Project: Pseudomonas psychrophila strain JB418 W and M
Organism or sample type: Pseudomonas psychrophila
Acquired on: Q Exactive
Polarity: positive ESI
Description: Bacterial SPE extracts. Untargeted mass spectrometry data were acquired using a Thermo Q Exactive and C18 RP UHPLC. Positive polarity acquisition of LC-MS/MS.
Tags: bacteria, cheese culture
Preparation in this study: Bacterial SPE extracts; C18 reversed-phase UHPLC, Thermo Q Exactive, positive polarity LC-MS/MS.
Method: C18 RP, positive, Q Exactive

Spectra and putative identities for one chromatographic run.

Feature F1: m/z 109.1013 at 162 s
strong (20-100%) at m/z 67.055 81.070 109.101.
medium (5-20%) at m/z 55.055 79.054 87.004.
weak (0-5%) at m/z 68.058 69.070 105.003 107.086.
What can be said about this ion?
The ion is C8H13+. Confidence 1.00.
Peak assignments: 109.101: C8H13+ (precursor) | 81.070: C6H9+ (C2H4 lost) | 79.054: C6H7+ (C2H6 lost) | 69.070: C5H9+ (C3H4 lost) | 67.055: C5H7+ (C3H6 lost) | 55.055: C4H7+ (C4H6 lost)

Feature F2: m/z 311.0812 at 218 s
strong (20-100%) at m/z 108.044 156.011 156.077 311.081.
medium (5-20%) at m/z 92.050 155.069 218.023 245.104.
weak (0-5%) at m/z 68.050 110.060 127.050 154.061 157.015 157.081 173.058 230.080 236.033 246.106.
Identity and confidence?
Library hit: Sulfadimethoxine; C12H14N4O4S; [M+H]+; c1cc(N)ccc1S(=O)(=O)Nc1cc(OC)nc(OC)n1. The isomer Sulfadoxine (COc1ncnc(NS(=O)(=O)c2ccc(N)cc2)c1OC) fits about as well.
Peak assignments: 311.081: C12H15N4O4S+ (precursor) | 245.104: C12H13N4O2+ (H2O2S lost) | 218.023: C6H8N3O4S+ (C6H7N lost) | 156.077: C6H10N3O2+ | 156.011: C6H6NO2S+ | 154.061: C6H8N3O2+ | 127.050: C5H7N2O2+ | 110.060: C6H8NO+ | 108.044: C6H6NO+ | 92.050: C6H6N+

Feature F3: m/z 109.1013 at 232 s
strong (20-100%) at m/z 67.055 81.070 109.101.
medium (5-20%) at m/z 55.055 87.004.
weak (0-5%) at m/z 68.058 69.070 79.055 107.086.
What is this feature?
The ion is C8H13+. Confidence 1.00.
Peak assignments: 109.101: C8H13+ (precursor) | 81.070: C6H9+ (C2H4 lost) | 79.055: C6H7+ (C2H6 lost) | 69.070: C5H9+ (C3H4 lost) | 67.055: C5H7+ (C3H6 lost) | 55.055: C4H7+ (C4H6 lost)

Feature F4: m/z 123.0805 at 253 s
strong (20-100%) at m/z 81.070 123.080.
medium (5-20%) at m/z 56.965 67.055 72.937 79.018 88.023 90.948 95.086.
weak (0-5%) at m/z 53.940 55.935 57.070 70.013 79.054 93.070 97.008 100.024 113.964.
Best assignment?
Ion C8H11O+, likely [M+H]+ of C8H10O; structure open. Confidence 0.98.
Peak assignments: 123.080: C8H11O+ (precursor) | 95.086: C7H11+ (CO lost) | 93.070: C7H9+ (CH2O lost) | 81.070: C6H9+ (C2H2O lost) | 79.054: C6H7+ (C2H4O lost) | 79.018: C5H3O+ (C3H8 lost) | 67.055: C5H7+ (C3H4O lost) | 57.070: C4H9+ (C4H2O lost)

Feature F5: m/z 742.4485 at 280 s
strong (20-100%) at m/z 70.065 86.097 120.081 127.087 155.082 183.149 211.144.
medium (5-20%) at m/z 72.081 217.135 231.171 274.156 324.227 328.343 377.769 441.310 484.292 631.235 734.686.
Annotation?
Ion C38H60N7O8+, likely [M+H]+ of C38H59N7O8; structure open. Confidence 0.96.
Peak assignments: 328.343: C18H42N5+ | 274.156: C15H20N3O2+ | 231.171: C11H23N2O3+ | 211.144: C11H19N2O2+ | 183.149: C10H19N2O+ | 155.082: C7H11N2O2+ | 127.087: C6H11N2O+ | 120.081: C8H10N+ | 86.097: C5H12N+ | 72.081: C4H10N+ | 70.065: C4H8N+
Chance of each structure for C38H59N7O8 [M+H]+: CCC(C)C(NC(=O)C(NC(=O)C1CCCN1C(=O)C(Cc1ccccc1)NC(=O)C1CCCN1C(=O)CN)C(C)CC)C(=O)NC(C(=O)O)C(C)C, p=0.48 | CCC(C)C(NC(=O)C1CCCN1C(=O)C(Cc1ccccc1)NC(=O)C1CCCN1C(=O)CN)C(=O)NC(CC(C)C)C(=O)NC(C(=O)O)C(C)C, p=0.12 | none of these, p=0.40

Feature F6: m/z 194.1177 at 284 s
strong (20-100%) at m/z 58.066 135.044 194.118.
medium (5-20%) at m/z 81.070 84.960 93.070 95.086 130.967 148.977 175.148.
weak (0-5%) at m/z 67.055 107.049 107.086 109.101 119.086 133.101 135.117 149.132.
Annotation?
The ion is C11H16NO2+. Confidence 1.00.
Peak assignments: 194.118: C11H16NO2+ (precursor) | 135.117: C10H15+ (CHNO2 lost) | 135.044: C8H7O2+ (C3H9N lost) | 133.101: C10H13+ (CH3NO2 lost) | 119.086: C9H11+ (C2H5NO2 lost) | 109.101: C8H13+ (C3H3NO2 lost) | 107.086: C8H11+ (C3H5NO2 lost) | 107.049: C7H7O+ (C4H9NO lost) | 95.086: C7H11+ (C4H5NO2 lost) | 93.070: C7H9+ | 81.070: C6H9+ | 67.055: C5H7+ | 58.066: C3H8N+
Chance of each structure for C11H16NO2 [M]+: (4-carboxyphenyl)methyl-trimethylazanium, C[N+](C)(C)Cc1ccc(C(=O)O)cc1, p=0.30 | none of these, p=0.70

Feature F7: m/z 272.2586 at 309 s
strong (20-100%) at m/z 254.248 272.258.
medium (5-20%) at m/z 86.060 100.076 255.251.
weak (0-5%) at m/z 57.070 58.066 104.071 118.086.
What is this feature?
Ion C16H34NO2+, likely [M+H]+ of C16H33NO2; structure open. Confidence 0.81.
Peak assignments: 272.258: C16H34NO2+ (precursor) | 254.248: C16H32NO+ (H2O lost) | 100.076: C5H10NO+ | 86.060: C4H8NO+
Chance of each structure for C16H33NO2 [M+H]+: CCCCCCCCCCCCN1CCOC(O)C1 (in silico), p=0.11 | none of these, p=0.89

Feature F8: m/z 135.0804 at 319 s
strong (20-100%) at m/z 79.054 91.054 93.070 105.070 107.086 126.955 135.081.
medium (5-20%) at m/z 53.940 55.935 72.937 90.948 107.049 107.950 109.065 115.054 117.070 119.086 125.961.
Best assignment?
The ion is C9H11O+. Confidence 1.00.
Peak assignments: 135.081: C9H11O+ (precursor) | 117.070: C9H9+ (H2O lost) | 109.065: C7H9O+ (C2H2 lost) | 107.086: C8H11+ (CO lost) | 107.049: C7H7O+ (C2H4 lost) | 105.070: C8H9+ (CH2O lost) | 93.070: C7H9+ (C2H2O lost) | 91.054: C7H7+ (C2H4O lost) | 79.054: C6H7+ (C3H4O lost)

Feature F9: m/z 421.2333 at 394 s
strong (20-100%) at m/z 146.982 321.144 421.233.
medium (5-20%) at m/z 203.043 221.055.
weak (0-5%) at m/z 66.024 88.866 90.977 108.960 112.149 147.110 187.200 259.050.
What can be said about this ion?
Ion C18H39NaO7P+, likely [M+Na]+ of C18H39O7P; structure open. Confidence 0.97.
Peak assignments: 421.233: C18H39NaO7P+ (precursor) | 321.144: C12H27NaO6P+ | 221.055: C6H15NaO5P+ | 146.982: C2H5NaO4P+
Chance of each structure for C18H39O7P [M+Na]+: Tri(butoxyethyl)phosphate, CCCCOCCOP(=O)(OCCOCCCC)OCCOCCCC, p=0.17 | none of these, p=0.83

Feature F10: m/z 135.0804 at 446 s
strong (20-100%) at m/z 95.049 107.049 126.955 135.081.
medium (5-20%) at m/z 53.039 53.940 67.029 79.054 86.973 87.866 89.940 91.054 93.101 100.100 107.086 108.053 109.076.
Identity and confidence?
The ion is C9H11O+. Confidence 1.00.
Peak assignments: 135.081: C9H11O+ (precursor) | 107.086: C8H11+ (CO lost) | 107.049: C7H7O+ (C2H4 lost) | 95.049: C6H7O+ (C3H4 lost) | 91.054: C7H7+ (C2H4O lost) | 79.054: C6H7+ (C3H4O lost) | 53.039: C4H5+ (C5H6O lost)
Chance of each structure: 1-phenoxypropan-2-ol, CC(O)COc1ccccc1 as [M+H-H2O]+, p=0.07 | anol, CC=Cc1ccc(O)cc1 as [M+H]+, p=0.05 | none of these, p=0.88

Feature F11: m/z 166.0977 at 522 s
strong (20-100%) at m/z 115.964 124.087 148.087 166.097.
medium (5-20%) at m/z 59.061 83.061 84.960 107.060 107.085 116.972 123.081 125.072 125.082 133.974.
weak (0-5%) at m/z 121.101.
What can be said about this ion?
Ion C8H12N3O+, likely [M+H]+ of C8H11N3O; structure open. Confidence 0.94.
Peak assignments: 166.097: C8H12N3O+ (precursor) | 148.087: C8H10N3+ (H2O lost) | 125.072: C6H9N2O+ (C2H3N lost) | 124.087: C6H10N3+ (C2H2O lost) | 107.060: C6H7N2+ (C2H5NO lost) | 83.061: C4H7N2+ (C4H5NO lost) | 59.061: C2H7N2+

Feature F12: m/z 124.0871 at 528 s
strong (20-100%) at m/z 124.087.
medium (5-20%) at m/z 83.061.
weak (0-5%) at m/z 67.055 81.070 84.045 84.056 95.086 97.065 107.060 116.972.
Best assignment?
The ion is C6H10N3+. Confidence 1.00.
Peak assignments: 124.087: C6H10N3+ (precursor) | 107.060: C6H7N2+ (NH3 lost) | 84.056: C3H6N3+ (C3H4 lost) | 83.061: C4H7N2+ (C2H3N lost) | 67.055: C5H7+ (CH3N3 lost)

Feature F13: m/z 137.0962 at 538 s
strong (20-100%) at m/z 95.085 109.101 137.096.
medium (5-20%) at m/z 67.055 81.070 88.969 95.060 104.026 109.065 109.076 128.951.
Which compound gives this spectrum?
The ion is C9H13O+. Confidence 1.00.
Peak assignments: 137.096: C9H13O+ (precursor) | 109.101: C8H13+ (CO lost) | 109.065: C7H9O+ (C2H4 lost) | 95.085: C7H11+ (C2H2O lost) | 81.070: C6H9+ (C3H4O lost) | 67.055: C5H7+ (C4H6O lost)

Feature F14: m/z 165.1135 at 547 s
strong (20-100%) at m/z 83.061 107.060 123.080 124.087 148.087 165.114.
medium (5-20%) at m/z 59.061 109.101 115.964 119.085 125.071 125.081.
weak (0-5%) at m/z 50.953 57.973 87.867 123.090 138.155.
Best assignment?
The ion is C8H13N4+. Confidence 1.00.
Peak assignments: 165.114: C8H13N4+ (precursor) | 148.087: C8H10N3+ (NH3 lost) | 125.081: C5H9N4+ (C3H4 lost) | 124.087: C6H10N3+ (C2H3N lost) | 107.060: C6H7N2+ (C2H6N2 lost) | 83.061: C4H7N2+ (C4H6N2 lost) | 59.061: C2H7N2+

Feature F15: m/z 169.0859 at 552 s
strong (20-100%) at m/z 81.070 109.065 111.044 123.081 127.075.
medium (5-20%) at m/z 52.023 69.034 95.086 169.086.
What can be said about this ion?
Ion C9H13O3+, likely [M+H]+ of C9H12O3; structure open. Confidence 0.78.
Peak assignments: 169.086: C9H13O3+ (precursor) | 127.075: C7H11O2+ (C2H2O lost) | 123.081: C8H11O+ (CH2O2 lost) | 111.044: C6H7O2+ (C3H6O lost) | 109.065: C7H9O+ (C2H4O2 lost) | 95.086: C7H11+ (C2H2O3 lost) | 81.070: C6H9+ (C3H4O3 lost) | 69.034: C4H5O+
Chance of each structure for C9H12O3 [M+H]+: 3-methyl-2-(3-oxobutyl)-2H-furan-5-one, CC(=O)CCC1OC(=O)C=C1C, p=0.16 | CC(=O)CCC1=C(C)COC1=O (in silico), p=0.08 | 3,5-dimethyl-5-(2-oxopropyl)furan-2-one, CC(=O)CC1(C)C=C(C)C(=O)O1, p=0.05 | 2-(3-oxobutyl)cyclopentane-1,3-dione, CC(=O)CCC1C(=O)CCC1=O, p=0.03 | none of these, p=0.68

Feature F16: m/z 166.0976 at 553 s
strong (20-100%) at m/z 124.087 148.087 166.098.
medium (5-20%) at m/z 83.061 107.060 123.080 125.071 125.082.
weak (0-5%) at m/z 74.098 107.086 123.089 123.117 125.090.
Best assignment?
Ion C8H12N3O+, likely [M+H]+ of C8H11N3O; structure open. Confidence 0.98.
Peak assignments: 166.098: C8H12N3O+ (precursor) | 148.087: C8H10N3+ (H2O lost) | 125.071: C6H9N2O+ (C2H3N lost) | 124.087: C6H10N3+ (C2H2O lost) | 107.060: C6H7N2+ (C2H5NO lost) | 83.061: C4H7N2+ (C4H5NO lost)

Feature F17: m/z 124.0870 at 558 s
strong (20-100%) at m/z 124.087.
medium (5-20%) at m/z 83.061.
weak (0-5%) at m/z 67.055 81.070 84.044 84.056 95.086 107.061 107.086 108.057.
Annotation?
The ion is C6H10N3+. Confidence 1.00.
Peak assignments: 124.087: C6H10N3+ (precursor) | 108.057: C5H6N3+ (CH4 lost) | 107.061: C6H7N2+ (NH3 lost) | 84.056: C3H6N3+ (C3H4 lost) | 83.061: C4H7N2+ (C2H3N lost) | 67.055: C5H7+ (CH3N3 lost)

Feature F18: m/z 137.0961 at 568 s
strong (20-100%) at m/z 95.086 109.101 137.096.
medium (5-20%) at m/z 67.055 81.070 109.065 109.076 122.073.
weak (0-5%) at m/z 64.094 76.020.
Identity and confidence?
The ion is C9H13O+. Confidence 1.00.
Peak assignments: 137.096: C9H13O+ (precursor) | 122.073: C8H10O+• | 109.101: C8H13+ (CO lost) | 109.065: C7H9O+ (C2H4 lost) | 95.086: C7H11+ (C2H2O lost) | 81.070: C6H9+ (C3H4O lost) | 67.055: C5H7+ (C4H6O lost)

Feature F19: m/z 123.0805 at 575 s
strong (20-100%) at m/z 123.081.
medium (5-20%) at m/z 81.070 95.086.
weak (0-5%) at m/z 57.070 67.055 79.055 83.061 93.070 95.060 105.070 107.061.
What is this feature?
Ion C8H11O+, likely [M+H]+ of C8H10O; structure open. Confidence 0.99.
Peak assignments: 123.081: C8H11O+ (precursor) | 105.070: C8H9+ (H2O lost) | 95.086: C7H11+ (CO lost) | 93.070: C7H9+ (CH2O lost) | 81.070: C6H9+ (C2H2O lost) | 79.055: C6H7+ (C2H4O lost) | 67.055: C5H7+ (C3H4O lost) | 57.070: C4H9+ (C4H2O lost)
Chance of each structure for C8H10O [M+H]+: 3,4-Xylenol, Cc1ccc(O)cc1C, p=0.08 | 2,6-Xylenol, Cc1cccc(C)c1O, p=0.06 | 4-Ethylphenol, CCc1ccc(O)cc1, p=0.05 | 2,4-dimethylphenol, Cc1ccc(O)c(C)c1, p=0.04 | 2,3-dimethylphenol, Cc1cccc(O)c1C, p=0.04 | none of these, p=0.73

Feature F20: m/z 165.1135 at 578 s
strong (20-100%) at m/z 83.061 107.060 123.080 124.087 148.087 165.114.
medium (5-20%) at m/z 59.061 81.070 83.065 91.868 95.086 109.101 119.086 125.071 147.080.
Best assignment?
The ion is C8H13N4+. Confidence 1.00.
Peak assignments: 165.114: C8H13N4+ (precursor) | 148.087: C8H10N3+ (NH3 lost) | 124.087: C6H10N3+ (C2H3N lost) | 107.060: C6H7N2+ (C2H6N2 lost) | 83.061: C4H7N2+ (C4H6N2 lost) | 81.070: C6H9+ (C2H4N4 lost) | 59.061: C2H7N2+

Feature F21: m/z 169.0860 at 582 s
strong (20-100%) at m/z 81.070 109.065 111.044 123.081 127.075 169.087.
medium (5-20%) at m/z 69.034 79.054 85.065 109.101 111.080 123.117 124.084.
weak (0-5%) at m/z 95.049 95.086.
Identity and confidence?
Ion C9H13O3+, likely [M+H]+ of C9H12O3; structure open. Confidence 0.95.
Peak assignments: 169.087: C9H13O3+ (precursor) | 127.075: C7H11O2+ (C2H2O lost) | 123.081: C8H11O+ (CH2O2 lost) | 111.080: C7H11O+ (C2H2O2 lost) | 111.044: C6H7O2+ (C3H6O lost) | 109.065: C7H9O+ (C2H4O2 lost) | 95.086: C7H11+ (C2H2O3 lost) | 95.049: C6H7O+ (C3H6O2 lost) | 85.065: C5H9O+ (C4H4O2 lost) | 81.070: C6H9+ (C3H4O3 lost) | 79.054: C6H7+ (C3H6O3 lost) | 69.034: C4H5O+
Chance of each structure for C9H12O3 [M+H]+: 3-methyl-2-(3-oxobutyl)-2H-furan-5-one, CC(=O)CCC1OC(=O)C=C1C, p=0.40 | 3,5-dimethyl-5-(2-oxopropyl)furan-2-one, CC(=O)CC1(C)C=C(C)C(=O)O1, p=0.10 | CC(=O)CCC1=C(C)COC1=O (in silico), p=0.05 | none of these, p=0.45

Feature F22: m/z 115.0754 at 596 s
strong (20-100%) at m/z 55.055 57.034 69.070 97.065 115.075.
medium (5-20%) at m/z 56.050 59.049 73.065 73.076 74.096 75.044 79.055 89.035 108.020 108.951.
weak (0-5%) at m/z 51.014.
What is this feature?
Ion C6H11O2+, likely [M+H]+ of C6H10O2; structure open. Confidence 0.96.
Peak assignments: 115.075: C6H11O2+ (precursor) | 97.065: C6H9O+ (H2O lost) | 79.055: C6H7+ (2 H2O lost) | 75.044: C3H7O2+ (C3H4 lost) | 73.065: C4H9O+ (C2H2O lost) | 69.070: C5H9+ (CH2O2 lost) | 59.049: C3H7O+ (C3H4O lost) | 57.034: C3H5O+ (C3H6O lost) | 55.055: C4H7+ (C2H4O2 lost)
Chance of each structure for C6H10O2 [M+H]+: Hexane-2,5-dione, CC(=O)CCC(C)=O, p=0.19 | 4-hydroxyhex-4-en-2-one, CC=C(O)CC(C)=O, p=0.08 | 1-prop-1-en-2-yloxypropan-2-one, C=C(C)OCC(C)=O, p=0.04 | none of these, p=0.69

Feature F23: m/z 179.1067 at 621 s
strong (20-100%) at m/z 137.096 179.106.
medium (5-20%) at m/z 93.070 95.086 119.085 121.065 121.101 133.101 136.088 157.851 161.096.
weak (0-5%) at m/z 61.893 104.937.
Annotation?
The ion is C11H15O2+. Confidence 1.00.
Peak assignments: 179.106: C11H15O2+ (precursor) | 161.096: C11H13O+ (H2O lost) | 137.096: C9H13O+ (C2H2O lost) | 136.088: C9H12O+• | 133.101: C10H13+ (CH2O2 lost) | 121.101: C9H13+ (C2H2O2 lost) | 121.065: C8H9O+ (C3H6O lost) | 119.085: C9H11+ (C2H4O2 lost) | 95.086: C7H11+ (C4H4O2 lost) | 93.070: C7H9+ (C4H6O2 lost)

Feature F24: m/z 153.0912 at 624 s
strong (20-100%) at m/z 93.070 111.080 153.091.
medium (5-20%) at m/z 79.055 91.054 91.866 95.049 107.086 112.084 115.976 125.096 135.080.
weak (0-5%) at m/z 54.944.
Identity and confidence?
The ion is C9H13O2+. Confidence 1.00.
Peak assignments: 153.091: C9H13O2+ (precursor) | 135.080: C9H11O+ (H2O lost) | 125.096: C8H13O+ (CO lost) | 111.080: C7H11O+ (C2H2O lost) | 107.086: C8H11+ (CH2O2 lost) | 95.049: C6H7O+ (C3H6O lost) | 93.070: C7H9+ (C2H4O2 lost) | 91.054: C7H7+ (C2H6O2 lost) | 79.055: C6H7+ (C3H6O2 lost)

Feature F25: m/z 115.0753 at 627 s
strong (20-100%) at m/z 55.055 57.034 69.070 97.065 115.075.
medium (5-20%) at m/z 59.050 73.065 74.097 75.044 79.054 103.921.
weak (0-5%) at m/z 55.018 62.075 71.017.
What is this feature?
Ion C6H11O2+, likely [M+H]+ of C6H10O2; structure open. Confidence 0.97.
Peak assignments: 115.075: C6H11O2+ (precursor) | 97.065: C6H9O+ (H2O lost) | 79.054: C6H7+ (2 H2O lost) | 75.044: C3H7O2+ (C3H4 lost) | 73.065: C4H9O+ (C2H2O lost) | 69.070: C5H9+ (CH2O2 lost) | 59.050: C3H7O+ (C3H4O lost) | 57.034: C3H5O+ (C3H6O lost) | 55.055: C4H7+ (C2H4O2 lost) | 55.018: C3H3O+ (C3H8O lost)
Chance of each structure for C6H10O2 [M+H]+: Hexane-2,5-dione, CC(=O)CCC(C)=O, p=0.19 | 4-hydroxyhex-4-en-2-one, CC=C(O)CC(C)=O, p=0.08 | 1-prop-1-en-2-yloxypropan-2-one, C=C(C)OCC(C)=O, p=0.04 | none of these, p=0.69

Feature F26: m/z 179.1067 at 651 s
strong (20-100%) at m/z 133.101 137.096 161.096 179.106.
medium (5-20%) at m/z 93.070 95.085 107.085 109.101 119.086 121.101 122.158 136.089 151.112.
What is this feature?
Ion C11H15O2+, likely [M+H]+ of C11H14O2; structure open. Confidence 0.82.
Peak assignments: 179.106: C11H15O2+ (precursor) | 161.096: C11H13O+ (H2O lost) | 151.112: C10H15O+ (CO lost) | 137.096: C9H13O+ (C2H2O lost) | 136.089: C9H12O+• | 133.101: C10H13+ (CH2O2 lost) | 121.101: C9H13+ (C2H2O2 lost) | 119.086: C9H11+ (C2H4O2 lost) | 109.101: C8H13+ (C3H2O2 lost) | 107.085: C8H11+ (C3H4O2 lost) | 95.085: C7H11+ (C4H4O2 lost) | 93.070: C7H9+ (C4H6O2 lost)
Chance of each structure for C11H14O2 [M+H]+: 3-acetyl-2,4,4-trimethylcyclohexa-2,5-dien-1-one, CC(=O)C1=C(C)C(=O)C=CC1(C)C, p=0.16 | 2,6-dimethyl-6-(2-oxopropyl)cyclohexa-2,4-dien-1-one, CC(=O)CC1(C)C=CC=C(C)C1=O, p=0.10 | 5-acetyl-4,6,6-trimethylcyclohexa-2,4-dien-1-one, CC(=O)C1=C(C)C=CC(=O)C1(C)C, p=0.07 | none of these, p=0.67

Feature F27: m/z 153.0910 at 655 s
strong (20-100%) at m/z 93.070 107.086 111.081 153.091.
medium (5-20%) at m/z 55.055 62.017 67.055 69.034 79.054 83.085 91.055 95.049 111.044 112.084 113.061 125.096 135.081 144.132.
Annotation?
The ion is C9H13O2+. Confidence 0.99.
Peak assignments: 153.091: C9H13O2+ (precursor) | 135.081: C9H11O+ (H2O lost) | 125.096: C8H13O+ (CO lost) | 111.081: C7H11O+ (C2H2O lost) | 111.044: C6H7O2+ (C3H6 lost) | 107.086: C8H11+ (CH2O2 lost) | 95.049: C6H7O+ (C3H6O lost) | 93.070: C7H9+ (C2H4O2 lost) | 91.055: C7H7+ (C2H6O2 lost) | 83.085: C6H11+ (C3H2O2 lost) | 79.054: C6H7+ (C3H6O2 lost) | 69.034: C4H5O+ (C5H8O lost) | 67.055: C5H7+ (C4H6O2 lost) | 55.055: C4H7+ (C5H6O2 lost)

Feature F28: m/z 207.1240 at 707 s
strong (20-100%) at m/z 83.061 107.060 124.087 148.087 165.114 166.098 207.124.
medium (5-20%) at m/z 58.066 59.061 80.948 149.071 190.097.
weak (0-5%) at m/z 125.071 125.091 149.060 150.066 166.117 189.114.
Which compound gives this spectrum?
The ion is C10H15N4O+. Confidence 0.99.
Peak assignments: 207.124: C10H15N4O+ (precursor) | 190.097: C10H12N3O+ (NH3 lost) | 166.098: C8H12N3O+ (C2H3N lost) | 165.114: C8H13N4+ (C2H2O lost) | 149.071: C8H9N2O+ (C2H6N2 lost) | 148.087: C8H10N3+ (C2H5NO lost) | 125.071: C6H9N2O+ (C4H6N2 lost) | 124.087: C6H10N3+ (C4H5NO lost) | 107.060: C6H7N2+ | 83.061: C4H7N2+ | 59.061: C2H7N2+ | 58.066: C3H8N+

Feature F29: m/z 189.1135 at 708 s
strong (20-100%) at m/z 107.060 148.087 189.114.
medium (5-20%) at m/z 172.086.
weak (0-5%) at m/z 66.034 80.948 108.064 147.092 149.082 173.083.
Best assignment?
The ion is C10H13N4+. Confidence 0.99.
Peak assignments: 189.114: C10H13N4+ (precursor) | 172.086: C10H10N3+ (NH3 lost) | 148.087: C8H10N3+ (C2H3N lost) | 107.060: C6H7N2+ (C4H6N2 lost) | 66.034: C4H4N+

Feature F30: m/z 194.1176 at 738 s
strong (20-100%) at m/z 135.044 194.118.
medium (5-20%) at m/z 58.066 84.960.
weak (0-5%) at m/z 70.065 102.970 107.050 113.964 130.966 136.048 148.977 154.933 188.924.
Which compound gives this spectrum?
The ion is C11H16NO2+. Confidence 1.00.
Peak assignments: 194.118: C11H16NO2+ (precursor) | 135.044: C8H7O2+ (C3H9N lost) | 58.066: C3H8N+
Chance of each structure for C11H16NO2 [M]+: (4-carboxyphenyl)methyl-trimethylazanium, C[N+](C)(C)Cc1ccc(C(=O)O)cc1, p=0.32 | (3-carboxyphenyl)methyl-trimethylazanium, C[N+](C)(C)Cc1cccc(C(=O)O)c1, p=0.05 | none of these, p=0.63
